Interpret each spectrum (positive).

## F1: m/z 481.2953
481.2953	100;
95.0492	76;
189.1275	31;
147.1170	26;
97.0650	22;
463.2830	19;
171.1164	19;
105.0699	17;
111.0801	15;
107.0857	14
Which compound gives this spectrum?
The ion is C30H41O5+. Class: Steroids and steroid derivatives. Confidence 1.00. RT = 221 s.
Peak formulas, by exact mass: m/z 95.0492 C6H7O+; m/z 97.0650 C6H9O+; m/z 105.0699 C8H9+; m/z 107.0857 C8H11+; m/z 111.0801 C7H11O+; m/z 147.1170 C11H15+; m/z 171.1164 C13H15+; m/z 189.1275 C13H17O+; m/z 463.2830 C30H39O4+; m/z 481.2953 precursor

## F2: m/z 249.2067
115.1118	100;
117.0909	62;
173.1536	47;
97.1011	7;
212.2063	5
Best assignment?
Ion C13H29O4+, likely [M+H]+ of C13H28O4; structure open. Class: Organooxygen compounds. Confidence 0.99. RT = 236 s.
Possible structures for C13H28O4 [M+H]+ (probability): Tri(propylene glycol) butyl ether, CCCCOCC(C)OCC(C)OCC(C)O 0.30; 2-[2-(2-butoxypropoxy)propoxy]propan-1-ol, CCCCOC(C)COC(C)COC(C)CO 0.08; 1-[1-(2-butoxypropoxy)propan-2-yloxy]propan-2-ol, CCCCOC(C)COCC(C)OCC(C)O 0.04; something else 0.58
Peak formulas, by exact mass: m/z 97.1011 C7H13+; m/z 115.1118 C7H15O+; m/z 117.0909 C6H13O2+; m/z 173.1536 C10H21O2+

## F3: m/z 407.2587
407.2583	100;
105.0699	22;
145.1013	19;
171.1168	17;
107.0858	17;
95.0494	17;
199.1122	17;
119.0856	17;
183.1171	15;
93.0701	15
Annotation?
Best ion formula, uncertain: C27H35O3+. Confidence 0.84. RT = 265 s.
Peak formulas, by exact mass: m/z 93.0701 C7H9+; m/z 95.0494 C6H7O+; m/z 105.0699 C8H9+; m/z 107.0858 C8H11+; m/z 119.0856 C9H11+; m/z 145.1013 C11H13+; m/z 171.1168 C13H15+; m/z 183.1171 C14H15+; m/z 199.1122 C14H15O+; m/z 407.2583 precursor

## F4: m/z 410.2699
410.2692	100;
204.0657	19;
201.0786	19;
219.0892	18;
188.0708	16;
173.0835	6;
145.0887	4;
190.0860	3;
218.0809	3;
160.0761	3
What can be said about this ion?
C26H36NO3+ fits the precursor and fragments; [M+H]+ of C26H35NO3. Structure not assigned. RT = 304 s.
Peak formulas, by exact mass: m/z 145.0887 C10H11N+•; m/z 160.0761 C10H10NO+; m/z 173.0835 C11H11NO+•; m/z 188.0708 C11H10NO2+; m/z 190.0860 C11H12NO2+; m/z 201.0786 C12H11NO2+•; m/z 204.0657 C11H10NO3+; m/z 218.0809 C12H12NO3+; m/z 219.0892 C12H13NO3+•; m/z 410.2692 precursor

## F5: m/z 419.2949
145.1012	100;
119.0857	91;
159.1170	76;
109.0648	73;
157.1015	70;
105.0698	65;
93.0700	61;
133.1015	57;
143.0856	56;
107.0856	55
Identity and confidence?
Best ion formula, uncertain: C29H39O2+. Confidence 0.64. RT = 311 s.
Peak formulas, by exact mass: m/z 93.0700 C7H9+; m/z 105.0698 C8H9+; m/z 107.0856 C8H11+; m/z 109.0648 C7H9O+; m/z 119.0857 C9H11+; m/z 133.1015 C10H13+; m/z 143.0856 C11H11+; m/z 145.1012 C11H13+; m/z 157.1015 C12H13+; m/z 159.1170 C12H15+

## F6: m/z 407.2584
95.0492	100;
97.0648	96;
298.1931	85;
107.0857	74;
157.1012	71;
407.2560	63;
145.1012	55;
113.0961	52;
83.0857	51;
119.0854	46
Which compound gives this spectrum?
Best ion formula, uncertain: C27H35O3+. Confidence 0.81. RT = 312 s.
Peak formulas, by exact mass: m/z 83.0857 C6H11+; m/z 95.0492 C6H7O+; m/z 97.0648 C6H9O+; m/z 107.0857 C8H11+; m/z 113.0961 C7H13O+; m/z 119.0854 C9H11+; m/z 145.1012 C11H13+; m/z 157.1012 C12H13+; m/z 298.1931 C20H26O2+•; m/z 407.2560 precursor

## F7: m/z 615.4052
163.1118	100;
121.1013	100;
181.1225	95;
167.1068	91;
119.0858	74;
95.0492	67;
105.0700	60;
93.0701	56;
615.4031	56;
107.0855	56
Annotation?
Best ion formula, uncertain: C40H55O5+. Confidence 0.68. RT = 316 s.
Peak formulas, by exact mass: m/z 93.0701 C7H9+; m/z 95.0492 C6H7O+; m/z 105.0700 C8H9+; m/z 107.0855 C8H11+; m/z 119.0858 C9H11+; m/z 121.1013 C9H13+; m/z 163.1118 C11H15O+; m/z 167.1068 C10H15O2+; m/z 181.1225 C11H17O2+; m/z 615.4031 precursor

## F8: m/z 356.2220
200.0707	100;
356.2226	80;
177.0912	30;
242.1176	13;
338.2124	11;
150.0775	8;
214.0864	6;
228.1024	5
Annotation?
The ion is C22H30NO3+. Class: Pyridines and derivatives. Confidence 1.00. RT = 321 s.
Peak formulas, by exact mass: m/z 177.0912 C11H13O2+; m/z 200.0707 C12H10NO2+; m/z 214.0864 C13H12NO2+; m/z 228.1024 C14H14NO2+; m/z 242.1176 C15H16NO2+; m/z 338.2124 C22H28NO2+; m/z 356.2226 precursor

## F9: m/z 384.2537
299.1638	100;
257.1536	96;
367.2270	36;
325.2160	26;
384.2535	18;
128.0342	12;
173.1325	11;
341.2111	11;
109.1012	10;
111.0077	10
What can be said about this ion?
The ion is C24H34NO3+. Confidence 0.98. RT = 325 s.
Peak formulas, by exact mass: m/z 109.1012 C8H13+; m/z 111.0077 C5H3O3+; m/z 128.0342 C5H6NO3+; m/z 173.1325 C13H17+; m/z 257.1536 C17H21O2+; m/z 299.1638 C19H23O3+; m/z 325.2160 C22H29O2+; m/z 341.2111 C22H29O3+; m/z 367.2270 C24H31O3+; m/z 384.2535 precursor

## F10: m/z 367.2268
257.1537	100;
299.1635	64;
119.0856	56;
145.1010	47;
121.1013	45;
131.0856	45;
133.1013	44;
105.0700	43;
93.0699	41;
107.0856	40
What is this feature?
The ion is C24H31O3+. Confidence 1.00. Possibly an in-source product of F9. RT = 326 s.
Peak formulas, by exact mass: m/z 93.0699 C7H9+; m/z 105.0700 C8H9+; m/z 107.0856 C8H11+; m/z 119.0856 C9H11+; m/z 121.1013 C9H13+; m/z 131.0856 C10H11+; m/z 133.1013 C10H13+; m/z 145.1010 C11H13+; m/z 257.1537 C17H21O2+; m/z 299.1635 C19H23O3+

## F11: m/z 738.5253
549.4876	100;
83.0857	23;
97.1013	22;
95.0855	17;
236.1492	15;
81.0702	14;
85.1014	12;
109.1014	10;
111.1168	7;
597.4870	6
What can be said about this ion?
Ion C38H77NO10P+, likely [M+NH4]+ of C38H73O10P; structure open. Class: Glycerophospholipids. Confidence 0.97. RT = 332 s.
Peak formulas, by exact mass: m/z 81.0702 C6H9+; m/z 83.0857 C6H11+; m/z 85.1014 C6H13+; m/z 95.0855 C7H11+; m/z 97.1013 C7H13+; m/z 109.1014 C8H13+; m/z 111.1168 C8H15+; m/z 236.1492 C10H22NO5+; m/z 549.4876 C35H65O4+; m/z 597.4870 C32H70O7P+

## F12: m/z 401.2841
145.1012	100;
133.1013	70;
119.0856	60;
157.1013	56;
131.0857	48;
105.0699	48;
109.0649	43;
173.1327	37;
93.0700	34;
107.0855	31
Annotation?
The ion is best explained as C29H37O+. RT = 333 s.
Peak formulas, by exact mass: m/z 93.0700 C7H9+; m/z 105.0699 C8H9+; m/z 107.0855 C8H11+; m/z 109.0649 C7H9O+; m/z 119.0856 C9H11+; m/z 131.0857 C10H11+; m/z 133.1013 C10H13+; m/z 145.1012 C11H13+; m/z 157.1013 C12H13+; m/z 173.1327 C13H17+

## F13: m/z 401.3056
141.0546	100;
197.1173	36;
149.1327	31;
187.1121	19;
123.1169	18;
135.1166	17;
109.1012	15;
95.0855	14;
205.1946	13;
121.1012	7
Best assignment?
The ion is C26H41O3+. Class: Prenol lipids. Confidence 1.00. RT = 351 s.
Peak formulas, by exact mass: m/z 95.0855 C7H11+; m/z 109.1012 C8H13+; m/z 121.1012 C9H13+; m/z 123.1169 C9H15+; m/z 135.1166 C10H15+; m/z 141.0546 C7H9O3+; m/z 149.1327 C11H17+; m/z 187.1121 C13H15O+; m/z 197.1173 C11H17O3+; m/z 205.1946 C15H25+

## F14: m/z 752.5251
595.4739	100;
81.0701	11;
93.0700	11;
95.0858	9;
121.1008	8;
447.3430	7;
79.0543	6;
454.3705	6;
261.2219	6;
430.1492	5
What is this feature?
The ion is C42H75NO8P+. Confidence 0.91. RT = 411 s.
Peak formulas, by exact mass: m/z 79.0543 C6H7+; m/z 81.0701 C6H9+; m/z 93.0700 C7H9+; m/z 95.0858 C7H11+; m/z 121.1008 C9H13+; m/z 261.2219 C18H29O+; m/z 595.4739 C39H63O4+

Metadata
Organism: Cucumis melo (melon)
Mass spectrometer: Q Exactive
Treatment: untreated control
Material: leaves
Time: 5 days
Title: bacterized leaves
